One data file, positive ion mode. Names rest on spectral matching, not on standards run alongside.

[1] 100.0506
55.018:7 55.055:9 57.045:16[C2H5N2+] 57.058:8 58.053:14 59.061:6 71.050:9 72.045:44 73.040:100[C2H5N2O+] 79.055:9 81.070:17 83.024:10[C3H3N2O+] 84.056:9 100.051:47[precursor]
C3H6N3O+; most likely C3H5N3O as [M+H]+. No structure assigned. (p = 0.97). Retention 9 s.

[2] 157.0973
70.066:29[C4H8N+] 72.081:25[C4H10N+] 84.081:6[C5H10N+] 98.060:4[C5H8NO+] 106.992:12 110.060:5[C6H8NO+] 112.076:20[C6H10NO+] 114.055:18[C5H8NO2+] 125.003:5 129.103:100[C6H13N2O+] 140.071:11[C7H10NO2+] 157.097:10[precursor]
Ion formula C7H13N2O2+; adduct and structure open. (p = 1.00). Retention 35 s.

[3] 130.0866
59.050:6[C3H7O+] 70.065:19[C4H8N+] 71.049:11[C4H7O+] 71.930:5 72.081:36[C4H10N+] 78.997:5 84.045:5[C4H6NO+] 84.081:27[C5H10N+] 85.065:9[C5H9O+] 88.076:8[C4H10NO+] 88.953:8 89.940:11 95.049:4[C6H7O+] 97.008:12 99.044:11[C5H7O2+] 112.076:18[C6H10NO+] 113.060:39[C6H9O2+] 130.087:100[precursor]
C6H12NO2+; most likely C6H11NO2 as [M+H]+. No structure assigned. (p = 0.78). Retention 35 s.

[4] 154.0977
70.065:10[C4H8N+] 109.076:100[C6H9N2+] 127.087:18[C6H11N2O+]
Ion formula C7H12N3O+; adduct and structure open. Likely class: Carboxylic acids and derivatives. (p = 1.00). Retention 36 s.

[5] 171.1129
70.066:51[C4H8N+] 86.060:13[C4H8NO+] 86.097:12[C5H12N+] 98.060:43[C5H8NO+] 100.112:22[C6H14N+] 111.081:15[C7H11O+] 112.076:15[C6H10NO+] 115.087:100[C5H11N2O+] 125.096:14 126.055:10[C6H8NO2+] 126.092:32[C7H12NO+] 129.103:12[C6H13N2O+] 140.071:10[C7H10NO2+] 143.118:18[C7H15N2O+] 153.066:13 153.102:13[C8H13N2O+] 154.086:39[C8H12NO2+] 171.113:21[precursor]
Ion formula C8H15N2O2+; adduct and structure open. (p = 1.00). Retention 36 s.

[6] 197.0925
70.065:18[C4H8N+] 84.081:10[C5H10N+] 96.081:3[C6H10N+] 100.039:4[C4H6NO2+] 104.071:2[C4H10NO2+] 127.087:4[C6H11N2O+] 137.072:3[C7H9N2O+] 139.087:5[C7H11N2O+] 151.087:19[C8H11N2O+] 151.124:3 153.102:4[C8H13N2O+] 165.102:4 169.098:10[C8H13N2O2+] 179.081:10[C9H11N2O2+] 179.118:14 180.102:3 184.028:2 197.093:100[precursor]
Ion formula C9H13N2O3+; adduct and structure open. (p = 0.99). Retention 36 s.

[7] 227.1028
70.066:100[C4H8N+] 84.045:27[C4H6NO+] 84.081:10[C5H10N+] 86.097:26[C5H12N+] 98.060:13[C5H8NO+] 112.076:19[C6H10NO+] 113.071:17[C5H9N2O+] 115.087:14[C5H11N2O+] 116.071:67[C5H10NO2+] 127.087:9[C6H11N2O+] 129.103:10[C6H13N2O+] 140.071:9[C7H10NO2+] 141.103:9[C7H13N2O+] 169.134:11 181.097:25[C9H13N2O2+] 209.092:28[C10H13N2O3+] 209.128:11 227.102:8[precursor]
C10H15N2O4+; most likely C10H14N2O4 as [M+H]+. No structure assigned. Likely class: Carboxylic acids and derivatives. (p = 0.97). Retention 37 s.

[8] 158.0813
55.935:6 70.065:100[C4H8N+] 72.081:5[C4H10N+] 84.081:4[C5H10N+] 98.060:9[C5H8NO+] 106.992:16 112.076:94[C6H10NO+] 113.071:4 116.071:23[C5H10NO2+] 125.003:6 128.951:11 135.945:5 140.071:99[C7H10NO2+] 158.082:21[precursor]
C7H12NO3+; most likely C7H11NO3 as [M+H]+. No structure assigned. (p = 0.97). Retention 38 s.
Possible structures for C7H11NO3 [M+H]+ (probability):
  N-acetylproline, CC(=O)N1CCCC1C(=O)O 0.45
  not listed 0.55

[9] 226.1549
70.065:98[C4H8N+] 72.081:23[C4H10N+] 84.045:23[C4H6NO+] 86.097:21[C5H12N+] 98.060:12[C5H8NO+] 112.076:17[C6H10NO+] 113.071:26[C5H9N2O+] 115.087:9[C5H11N2O+] 116.071:42[C5H10NO2+] 124.076:12[C7H10NO+] 127.087:72[C6H11N2O+] 140.071:10[C7H10NO2+] 141.103:12[C7H13N2O+] 181.098:18[C9H13N2O2+] 181.134:20[C10H17N2O+] 208.109:10 209.093:14 226.155:100[precursor]
Ion formula C11H20N3O2+; adduct and structure open. (p = 0.97). Retention 38 s.

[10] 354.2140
70.066:92[C4H8N+] 72.081:20[C4H10N+] 84.081:4[C5H10N+] 86.060:6[C4H8NO+] 115.087:16[C5H11N2O+] 116.071:6[C5H10NO2+] 127.087:60[C6H11N2O+] 129.103:100[C6H13N2O+] 141.102:6[C7H13N2O+] 145.098:4[C6H13N2O2+] 155.082:35[C7H11N2O2+] 169.097:12[C8H13N2O2+] 198.125:4[C9H16N3O2+] 200.141:6 208.108:12[C10H14N3O2+] 209.092:13[C10H13N2O3+] 226.118:11[C10H16N3O3+] 226.154:5
C16H28N5O4+; most likely C16H27N5O4 as [M+H]+. No structure assigned. (p = 0.95). Retention 38 s.
Possible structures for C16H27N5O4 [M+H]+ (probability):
  CC(NC(=O)C1CCCN1C(=O)CN)C(=O)NCC(=O)N1CCCC1 (in silico) 0.09
  CNC(=O)C1CCCN1C(=O)C(C)NC(=O)C1CCCN1C(=O)CN (in silico) 0.03
  not listed 0.88

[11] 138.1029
52.001:2 72.081:2[C4H10N+] 83.061:2[C4H7N2+] 94.065:2[C6H8N+] 96.081:3[C6H10N+] 110.071:5[C5H8N3+] 120.045:2 138.103:100[precursor]
C7H12N3+; most likely C7H11N3 as [M+H]+. No structure assigned. (p = 0.94). Retention 39 s.
Possible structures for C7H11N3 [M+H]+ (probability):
  2-methyl-4,5,6,7-tetrahydropyrazolo[3,4-b]pyridine, Cn1cc2c(n1)NCCC2 0.09
  4,5,6,7-tetrahydro-1H-benzimidazol-2-amine, Nc1nc2c([nH]1)CCCC2 0.08
  1-methyl-6,7-dihydro-5H-pyrrolo[1,2-c]imidazol-3-amine, Cc1nc(N)n2c1CCC2 0.03
  not listed 0.80

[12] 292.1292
70.065:7[C4H8N+] 84.045:17[C4H6NO+] 107.049:18[C7H7O+] 136.076:100[C8H10NO+] 145.097:4[C6H13N2O2+] 153.066:10[C7H9N2O2+] 177.102:4[C10H13N2O+] 181.097:4[C9H13N2O2+] 202.086:10[C12H12NO2+] 247.108:56[C13H15N2O3+]
Best ion formula, uncertain: C14H18N3O4+. Likely class: Carboxylic acids and derivatives. (p = 0.76). Retention 39 s.

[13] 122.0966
81.045:4 105.070:100[C8H9+] 106.073:15 122.097:11[precursor]
Ion formula C8H12N+; adduct and structure open. Likely class: Benzene and substituted derivatives. (p = 1.00). Retention 40 s.

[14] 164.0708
70.065:6 85.076:5 105.034:13[C7H5O+] 118.065:12[C8H8N+] 121.076:4 136.076:5[C8H10NO+] 146.060:100[C9H8NO+] 146.097:7 147.055:5 147.092:5 164.071:14[precursor]
C9H10NO2+; most likely C9H9NO2 as [M+H]+. No structure assigned. (p = 0.92). Retention 42 s.
Possible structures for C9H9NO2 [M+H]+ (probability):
  3-hydroxy-3-methyloxindole, CC1(O)C(=O)Nc2ccccc21 0.09
  1H-azonine-2-carboxylic acid, O=C(O)c1ccccccc[nH]1 0.04
  not listed 0.87

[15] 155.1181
69.070:13[C5H9+] 70.065:100[C4H8N+] 72.081:15[C4H10N+] 83.049:86[C5H7O+] 86.097:16[C5H12N+] 97.065:42[C6H9O+] 98.060:33[C5H8NO+] 99.044:18 106.992:50 110.060:16[C6H8NO+] 112.076:86[C6H10NO+] 114.055:18 114.091:15[C6H12NO+] 116.071:14 125.003:26 138.092:15[C8H12NO+] 139.087:28[C7H11N2O+] 140.071:61
Ion formula C8H15N2O+; adduct and structure open. (p = 0.99). Retention 42 s.

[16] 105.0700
53.039:2[C4H5+] 77.039:3[C6H5+] 79.055:24[C6H7+] 95.049:7 103.054:18 105.070:100[precursor]
Ion formula C8H9+; adduct and structure open. (p = 1.00). Retention 42 s.

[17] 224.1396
70.066:100[C4H8N+] 72.081:10[C4H10N+] 84.045:22[C4H6NO+] 84.081:8[C5H10N+] 86.060:8[C4H8NO+] 86.097:9[C5H12N+] 109.076:34[C6H9N2+] 111.092:12[C6H11N2+] 112.076:12[C6H10NO+] 112.095:12 113.071:9[C5H9N2O+] 116.071:84[C5H10NO2+] 127.087:52[C6H11N2O+] 139.051:11[C6H7N2O2+] 181.098:30[C9H13N2O2+] 194.129:22[C10H16N3O+] 207.113:7[C11H15N2O2+] 208.109:21[C10H14N3O2+]
Ion formula C11H18N3O2+; adduct and structure open. (p = 0.91). Retention 44 s.

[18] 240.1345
70.065:49[C4H8N+] 72.081:83[C4H10N+] 84.045:18[C4H6NO+] 84.081:9[C5H10N+] 86.097:6[C5H12N+] 98.060:8[C5H8NO+] 98.097:11[C6H12N+] 112.076:7[C6H10NO+] 115.087:25[C5H11N2O+] 127.087:31[C6H11N2O+] 129.103:100[C6H13N2O+] 139.087:8[C7H11N2O+] 141.103:8[C7H13N2O+] 169.061:10[C7H9N2O3+] 195.114:10[C10H15N2O2+] 222.124:7[C11H16N3O2+] 223.107:7 240.134:11[precursor]
Ion formula C11H18N3O3+; adduct and structure open. (p = 0.98). Retention 45 s.

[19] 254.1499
70.065:65[C4H8N+] 72.081:4[C4H10N+] 84.081:5[C5H10N+] 98.060:5[C5H8NO+] 112.076:100[C6H10NO+] 115.087:7[C5H11N2O+] 138.055:5[C7H8NO2+] 139.087:5[C7H11N2O+] 140.071:66[C7H10NO2+] 151.087:7[C8H11N2O+] 179.082:8[C9H11N2O2+] 191.082:5[C10H11N2O2+] 195.113:23[C10H15N2O2+] 209.092:8[C10H13N2O3+] 209.129:12[C11H17N2O2+] 224.139:6[C11H18N3O2+] 236.140:6[C12H18N3O2+] 254.151:10[precursor]
C12H20N3O3+; most likely C12H19N3O3 as [M+H]+. No structure assigned. (p = 0.89). Retention 46 s.
Possible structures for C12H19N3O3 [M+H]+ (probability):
  CC(=O)N1CCCC1C(=O)N1CCCC1C(N)=O 0.49
  CC=C(NC(=O)C1CCCN1C(C)=O)C(=O)NC 0.03
  not listed 0.48

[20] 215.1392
70.065:100[C4H8N+] 86.097:12[C5H12N+] 215.139:19[precursor]
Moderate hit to H-Pro-Val-OH, CC(C)C(NC(=O)C1CCCN1)C(=O)O; C10H18N2O3 as [M+H]+. The formula is firmer than the structure. Retention 48 s.

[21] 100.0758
55.055:39[C4H7+] 57.070:18[C4H9+] 72.081:4[C4H10N+] 73.040:6 83.049:97[C5H7O+] 100.076:100[precursor]
Ion formula C5H10NO+; adduct and structure open. (p = 1.00). Retention 48 s.

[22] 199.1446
70.066:22[C4H8N+] 72.081:10[C4H10N+] 84.081:11[C5H10N+] 86.097:18[C5H12N+] 101.071:11[C4H9N2O+] 112.076:8[C6H10NO+] 128.951:6 129.066:5[C5H9N2O2+] 129.103:5[C6H13N2O+] 130.967:6 140.071:12[C7H10NO2+] 140.107:6[C8H14NO+] 154.087:6[C8H12NO2+] 167.082:6 169.134:25[C9H17N2O+] 181.097:5 181.134:7[C10H17N2O+] 199.145:100[precursor]
Best ion formula, uncertain: C10H19N2O2+. (p = 0.88). Retention 49 s.

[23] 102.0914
56.965:2 57.070:22[C4H9+] 58.066:3[C3H8N+] 60.045:17[C2H6NO+] 60.081:1[C3H10N+] 74.060:1[C3H8NO+] 74.097:5[C4H12N+] 84.053:1 84.081:1[C5H10N+] 84.960:2 85.065:4[C5H9O+] 86.060:1[C4H8NO+] 102.092:100[precursor]
Ion formula C5H12NO+; adduct and structure open. (p = 1.00). Retention 49 s.

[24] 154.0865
70.066:12[C4H8N+] 84.081:8[C5H10N+] 86.097:100 96.045:12[C5H6NO+] 96.081:14[C6H10N+] 97.065:8[C6H9O+] 100.076:7[C5H10NO+] 110.060:11[C6H8NO+] 110.097:11[C7H12N+] 113.071:18 114.055:10[C5H8NO2+] 114.091:10 128.118:23 137.107:9 138.055:56[C7H8NO2+] 138.092:29 139.059:9 139.087:41
Ion formula C8H12NO2+; adduct and structure open. (p = 0.95). Retention 49 s.

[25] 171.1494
55.055:5[C4H7+] 70.066:100[C4H8N+] 72.081:5[C4H10N+] 83.086:5[C6H11+] 84.081:9[C5H10N+] 100.112:11[C6H14N+] 107.049:8 111.080:16[C7H11O+] 112.076:17[C6H10NO+] 113.108:7[C6H13N2+] 125.097:12[C8H13O+] 126.092:14[C7H12NO+] 143.118:14[C7H15N2O+] 152.071:6 153.091:5 154.086:9 154.123:26[C9H16NO+] 171.149:57[precursor]
C9H19N2O+; most likely C9H18N2O as [M+H]+. No structure assigned. Likely class: Carboxylic acids and derivatives. (p = 0.78). Retention 50 s.

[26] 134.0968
94.065:9[C6H8N+] 104.893:4 105.070:100[C8H9+] 109.076:52
Ion formula C9H12N+; adduct and structure open. (p = 0.96). Retention 51 s.

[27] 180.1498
70.066:12[C4H8N+] 94.065:4[C6H8N+] 111.092:79[C6H11N2+] 112.095:11 180.150:100[precursor]
Ion formula C10H18N3+; adduct and structure open. (p = 0.99). Retention 51 s.

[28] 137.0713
68.050:1[C4H6N+] 80.050:2[C5H6N+] 82.065:2[C5H8N+] 94.065:5[C6H8N+] 95.061:2[C5H7N2+] 96.081:1 106.073:1 109.076:25[C6H9N2+] 110.060:2[C6H8NO+] 110.080:3 137.071:100[precursor]
Ion formula C7H9N2O+; adduct and structure open. (p = 1.00). Retention 51 s.

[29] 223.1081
70.066:11 84.081:5 120.081:100[C8H10N+] 166.087:67[C9H12NO2+] 177.103:23[C10H13N2O+] 205.098:5[C11H13N2O2+] 205.133:7 223.108:6[precursor]
Level 3: C11H14N2O3 | [M+H]+ | Glycyl-L-phenylalanine or isomer | NCC(=O)NC(Cc1ccccc1)C(=O)O. Compound class: Carboxylic acids and derivatives. Retention 52 s.

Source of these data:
Species: Homo sapiens
Mass spectrometer: Q Exactive
This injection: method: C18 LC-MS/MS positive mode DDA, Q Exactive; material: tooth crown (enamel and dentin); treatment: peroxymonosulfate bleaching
Title: phase 3 300 human teeth samples
